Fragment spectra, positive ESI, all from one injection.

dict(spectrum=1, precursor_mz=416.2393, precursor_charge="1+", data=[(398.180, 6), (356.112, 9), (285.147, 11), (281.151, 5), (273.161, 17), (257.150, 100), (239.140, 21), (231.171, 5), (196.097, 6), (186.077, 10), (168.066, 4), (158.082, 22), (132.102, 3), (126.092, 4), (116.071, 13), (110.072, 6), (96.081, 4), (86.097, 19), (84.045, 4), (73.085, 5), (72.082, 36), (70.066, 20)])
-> Assigned ions: 257.150 C12H21N2O4+, 239.140 C12H19N2O3+, 158.082 C7H12NO3+, 72.082 C4H10N+. Ion C19H34N3O7+, likely [M+H]+ of C19H33N3O7; structure open. (p = 0.97). Observed at 455 s.

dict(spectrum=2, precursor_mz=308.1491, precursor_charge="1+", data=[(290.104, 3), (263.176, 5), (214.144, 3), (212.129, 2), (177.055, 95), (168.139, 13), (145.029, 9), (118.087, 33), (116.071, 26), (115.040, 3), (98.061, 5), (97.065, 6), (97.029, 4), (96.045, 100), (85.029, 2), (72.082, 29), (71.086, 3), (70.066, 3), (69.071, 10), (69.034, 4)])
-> Assigned ions: 177.055 C10H9O3+, 96.045 C5H6NO+. Ion C16H22NO5+, likely [M+H]+ of C16H21NO5; structure open. (p = 0.92). Observed at 454 s.
Ranked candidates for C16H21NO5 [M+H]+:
COc1cc(C=CC(=O)O)ccc1OC(=O)CCCCCN (in silico): 5%
COc1cc(C=CC(=O)NC(CC(C)C)C(=O)O)ccc1O: 4%
CCC(C)C(NC(=O)C=Cc1ccc(O)c(OC)c1)C(=O)O (in silico): 4%
other: 87%

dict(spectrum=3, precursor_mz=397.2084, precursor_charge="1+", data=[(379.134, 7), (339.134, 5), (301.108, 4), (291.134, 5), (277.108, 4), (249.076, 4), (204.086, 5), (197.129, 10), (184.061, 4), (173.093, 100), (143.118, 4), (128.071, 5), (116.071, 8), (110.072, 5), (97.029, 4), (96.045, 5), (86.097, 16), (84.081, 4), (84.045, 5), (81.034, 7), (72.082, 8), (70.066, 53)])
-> Assigned ions: 197.129 C10H17N2O2+, 173.093 C7H13N2O3+, 116.071 C5H10NO2+, 86.097 C5H12N+, 72.082 C4H10N+, 70.066 C4H8N+. Ion C18H29N4O6+, likely [M+H]+ of C18H28N4O6; structure open. (p = 0.91). Observed at 456 s.

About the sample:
Source given for the study: cereal vinegar sediment (food)
Acquired on: Q Exactive HF-X
Material: cereal vinegar sediment
Extract: 80% methanol
Method: positive mode, HSS T3, Q Exactive HF-X
Project: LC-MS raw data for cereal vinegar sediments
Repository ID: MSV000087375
